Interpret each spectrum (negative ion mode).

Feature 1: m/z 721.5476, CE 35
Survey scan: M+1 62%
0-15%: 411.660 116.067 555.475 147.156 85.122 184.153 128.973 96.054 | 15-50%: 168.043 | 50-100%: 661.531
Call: [M+HCOO]- of SM 32:0;O2, C37H77N2O6P (rule-based lipid annotation). Only the total of carbons and double bonds is known. Eluted at 5.8 min.
Assigned peaks: m/z 128.973 C4H2O3P-

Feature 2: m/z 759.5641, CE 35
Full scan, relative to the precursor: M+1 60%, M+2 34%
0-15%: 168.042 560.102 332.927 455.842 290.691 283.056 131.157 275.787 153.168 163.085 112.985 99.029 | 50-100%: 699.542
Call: Lipid: SM 35:2;O2 (C40H79N2O6P, [M+HCOO]-). Eluted at 6.1 min.
Assigned peaks: m/z 168.042 C4H11NO4P-; m/z 699.542 C39H76N2O6P-

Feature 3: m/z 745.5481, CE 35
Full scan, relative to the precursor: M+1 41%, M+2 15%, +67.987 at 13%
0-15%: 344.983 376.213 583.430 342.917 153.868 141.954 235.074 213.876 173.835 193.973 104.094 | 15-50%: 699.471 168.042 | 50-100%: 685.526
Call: Fragments are those of a sphingomyelin. Mass fits SM 34:2;O2, C39H77N2O6P, as [M+HCOO]-. Eluted at 5.8 min.
Assigned peaks: m/z 168.042 C4H11NO4P-; m/z 376.213 C21H30NO5-; m/z 685.526 C38H74N2O6P-

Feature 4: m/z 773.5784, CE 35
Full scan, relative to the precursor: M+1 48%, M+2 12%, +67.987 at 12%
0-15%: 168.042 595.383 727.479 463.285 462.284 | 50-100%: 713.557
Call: SM 36:2;O2, C41H81N2O6P, [M+HCOO]-; sphingomyelin by its class-specific fragments. Eluted at 6.6 min.
Assigned peaks: m/z 168.042 C4H11NO4P-; m/z 713.557 C40H78N2O6P-

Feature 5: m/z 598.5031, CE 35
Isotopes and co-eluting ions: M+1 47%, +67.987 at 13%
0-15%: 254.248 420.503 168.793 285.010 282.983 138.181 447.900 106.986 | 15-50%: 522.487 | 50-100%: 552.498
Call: The ion is C35H68NO6-. Confidence 1.00. Eluted at 6.2 min.
Assigned peaks: m/z 254.248 C16H32NO-; m/z 522.487 C33H64NO3-; m/z 552.498 C34H66NO4-

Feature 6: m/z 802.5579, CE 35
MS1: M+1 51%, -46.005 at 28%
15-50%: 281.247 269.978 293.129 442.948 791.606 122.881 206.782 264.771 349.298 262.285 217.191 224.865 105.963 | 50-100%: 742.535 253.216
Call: Fragments are those of a phosphatidylcholine. Mass fits PC 16:1_18:1, C42H80NO8P, as [M+HCOO]-. Eluted at 6.6 min.
Assigned peaks: m/z 253.216 C16H29O2-; m/z 281.247 C18H33O2-; m/z 293.129 C16H22O3P-; m/z 742.535 C41H77NO8P-

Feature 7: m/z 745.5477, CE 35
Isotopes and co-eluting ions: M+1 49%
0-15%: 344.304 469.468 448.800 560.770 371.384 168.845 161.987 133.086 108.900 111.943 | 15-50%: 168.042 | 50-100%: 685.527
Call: Level 3: SM 34:2;O2 | C39H77N2O6P | [M+HCOO]-. Eluted at 5.7 min.
Assigned peaks: m/z 168.042 C4H11NO4P-; m/z 685.527 C38H74N2O6P-

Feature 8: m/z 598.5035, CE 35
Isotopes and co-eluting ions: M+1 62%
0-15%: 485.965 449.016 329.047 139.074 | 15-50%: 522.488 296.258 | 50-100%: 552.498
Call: The ion is C35H68NO6-. Confidence 1.00. Eluted at 6.2 min.
Assigned peaks: m/z 139.074 C8H11O2-; m/z 296.258 C18H34NO2-; m/z 522.488 C33H64NO3-; m/z 552.498 C34H66NO4-

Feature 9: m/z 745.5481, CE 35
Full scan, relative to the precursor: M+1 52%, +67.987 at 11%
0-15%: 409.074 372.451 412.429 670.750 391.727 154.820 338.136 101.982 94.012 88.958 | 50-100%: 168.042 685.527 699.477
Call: SM 34:2;O2, C39H77N2O6P, [M+HCOO]-; sphingomyelin by its class-specific fragments. Sum composition; the individual chains are not resolved. Eluted at 5.9 min.
Assigned peaks: m/z 101.982 C2NO4-; m/z 168.042 C4H11NO4P-; m/z 685.527 C38H74N2O6P-

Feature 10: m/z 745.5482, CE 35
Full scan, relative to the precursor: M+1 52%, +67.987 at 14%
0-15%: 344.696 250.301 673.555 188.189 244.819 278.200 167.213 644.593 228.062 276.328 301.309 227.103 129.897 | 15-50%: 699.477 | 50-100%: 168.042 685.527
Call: sphingomyelin; SM 34:2;O2; C39H77N2O6P; [M+HCOO]-. Eluted at 6.0 min.
Assigned peaks: m/z 168.042 C4H11NO4P-; m/z 228.062 C6H15NO6P-; m/z 301.309 C19H41O2-; m/z 685.527 C38H74N2O6P-

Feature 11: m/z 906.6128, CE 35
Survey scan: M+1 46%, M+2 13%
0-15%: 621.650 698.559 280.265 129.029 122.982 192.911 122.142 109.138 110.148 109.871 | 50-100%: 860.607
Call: The ion is C47H88NO15-. Class: Sphingolipids. Confidence 0.99. Eluted at 6.5 min.
Assigned peaks: m/z 280.265 C18H34NO-; m/z 621.650 C42H85O2-; m/z 698.559 C40H76NO8-; m/z 860.607 C46H86NO13-

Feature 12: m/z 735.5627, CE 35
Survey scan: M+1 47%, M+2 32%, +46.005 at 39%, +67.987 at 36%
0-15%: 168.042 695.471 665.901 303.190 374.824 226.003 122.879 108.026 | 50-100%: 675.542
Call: Lipid: SM 33:0;O2 (C38H79N2O6P, [M+HCOO]-). Eluted at 6.3 min.
Assigned peaks: m/z 168.042 C4H11NO4P-; m/z 303.190 C14H27N2O5-; m/z 675.542 C37H76N2O6P-

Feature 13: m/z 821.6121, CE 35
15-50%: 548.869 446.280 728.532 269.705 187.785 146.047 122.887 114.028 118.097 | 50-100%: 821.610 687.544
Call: Not annotated. Eluted at 6.5 min.

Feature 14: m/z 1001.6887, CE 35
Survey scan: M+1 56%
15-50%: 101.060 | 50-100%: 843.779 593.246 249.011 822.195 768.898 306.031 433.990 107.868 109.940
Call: Unassigned. Eluted at 5.7 min.

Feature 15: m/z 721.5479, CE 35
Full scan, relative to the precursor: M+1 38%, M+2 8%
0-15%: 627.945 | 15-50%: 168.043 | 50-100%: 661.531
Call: Fragments are those of a sphingomyelin. Mass fits SM 32:0;O2, C37H77N2O6P, as [M+HCOO]-. Eluted at 5.8 min.

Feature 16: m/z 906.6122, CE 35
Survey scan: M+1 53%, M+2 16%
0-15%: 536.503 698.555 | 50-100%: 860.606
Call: The ion is C47H88NO15-. Class: Sphingolipids. Confidence 0.99. Eluted at 6.4 min.
Assigned peaks: m/z 536.503 C34H66NO3-; m/z 698.555 C40H76NO8-; m/z 860.606 C46H86NO13-

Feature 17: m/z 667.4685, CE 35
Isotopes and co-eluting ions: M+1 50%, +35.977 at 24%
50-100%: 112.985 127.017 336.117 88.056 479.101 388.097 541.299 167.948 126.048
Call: No annotation. Eluted at 6.1 min.

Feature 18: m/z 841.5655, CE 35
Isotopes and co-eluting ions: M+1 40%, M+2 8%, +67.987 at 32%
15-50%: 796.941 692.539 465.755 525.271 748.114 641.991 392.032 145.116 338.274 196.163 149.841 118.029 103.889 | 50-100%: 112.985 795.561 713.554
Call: The ion is C43H83N2NaO10P-. This ion alone may not settle the call. Confidence 0.96. Eluted at 6.6 min.
Assigned peaks: m/z 112.985 C2H2NaO4-; m/z 118.029 C7H4NO-; m/z 795.561 C42H81N2NaO8P-

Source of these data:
Species: Homo sapiens
Mass spectrometer: Obitrap ID-X Tribrid
This injection: method: HILIC, negative ESI, metabolomics; time: 2-10 days (fresh, pre-placement); clinical group: deceased body donor; decomposition stage: Fresh; material: tibial bone
Title: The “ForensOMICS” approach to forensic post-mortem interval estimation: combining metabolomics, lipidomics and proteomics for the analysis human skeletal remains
